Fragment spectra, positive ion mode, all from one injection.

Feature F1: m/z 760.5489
LARGE (over 40%): 619.528 [C39H71O5+ (C2H8NO4P lost)]
MEDIUM (10 to 40%): 184.075 [C12H10NO+] 265.251 [C18H33O+] 339.291 [C24H37N+•] 575.495 620.531 621.548
SMALL (up to 10%): 202.094 283.118 [C14H19O6+] 308.293 324.290 340.290 353.310 355.285 [C21H39O4+] 356.292 381.303 397.387 601.526 726.540 758.486 758.738
-> Composition C41H79NO9P+; not identified further. Confidence 0.98. Eluted at 9.6 min.

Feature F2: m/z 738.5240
LARGE (over 40%): 549.485 [C35H65O4+ (C3H12NO6P lost)]
MEDIUM (10 to 40%): 241.072 [C11H13O6+] 311.258 [C19H35O3+] 550.484 [C34H64NO4+ (C4H13O6P lost)] 551.505 [C35H67O4+ (C3H10NO6P lost)] 563.506 594.513 597.491 601.531 [C36H74O4P+ (C2H3NO6 lost)] 735.479
SMALL (up to 10%): 239.055 [C11H11O6+] 279.136 [C12H24O5P+] 347.980 355.278 547.456 [C31H63O7+ (C7H14NO3P lost)] 552.522 576.496 589.523 593.514 [C37H69O5+ (CH8NO5P lost)] 663.503 677.471 [C36H70O9P+ (C2H7NO lost)] 703.393
-> The ion is best explained as C38H77NO10P+. Eluted at 9.6 min.

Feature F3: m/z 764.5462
LARGE (over 40%): 575.503 [C37H67O4+ (C3H12NO6P lost)]
MEDIUM (10 to 40%): 265.253 [C18H33O+] 317.220 345.217 [C18H34O4P+] 389.208 [C19H34O6P+] 576.507 577.502 [C33H69O7+ (C7H10NO3P lost)] 603.545 [C36H76O4P+ (C4H3NO6 lost)] 604.539 625.524 723.495 762.500
SMALL (up to 10%): 311.255 315.201 332.142 381.300 [C23H41O4+] 382.310 [C26H40NO+] 407.220 477.296 [C24H46O7P+] 619.540 [C36H76O5P+ (C4H3NO5 lost)] 620.522 626.517
-> Level 3: PG 34:2 | C40H75O10P | [M+NH4]+. Eluted at 9.8 min.

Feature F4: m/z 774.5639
LARGE (over 40%): 633.544 [C40H73O5+ (C2H8NO4P lost)] 634.547
MEDIUM (10 to 40%): 635.546
SMALL (up to 10%): 184.076 195.007 265.250 299.058 303.125 339.141 339.285 340.149 353.302 355.069 355.289 369.298 [C22H41O4+]
-> Composition C42H81NO9P+; not identified further. Confidence 0.99. Eluted at 10.2 min.

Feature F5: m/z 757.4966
LARGE (over 40%): 195.003 [C3H9NaO6P+]
MEDIUM (10 to 40%): 563.503 564.504
SMALL (up to 10%): 196.002 413.276 501.254 561.486 565.515 578.530 585.491 600.503 604.493 695.534 696.523 697.481 [C39H70O8P+ (H5NaO2 lost)] 721.548
-> Ion C39H75NaO10P+, likely [M+Na]+ of C39H75O10P; structure open. Confidence 0.93. Eluted at 12.0 min.

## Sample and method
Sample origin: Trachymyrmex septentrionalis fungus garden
MS platform: maXis
Sample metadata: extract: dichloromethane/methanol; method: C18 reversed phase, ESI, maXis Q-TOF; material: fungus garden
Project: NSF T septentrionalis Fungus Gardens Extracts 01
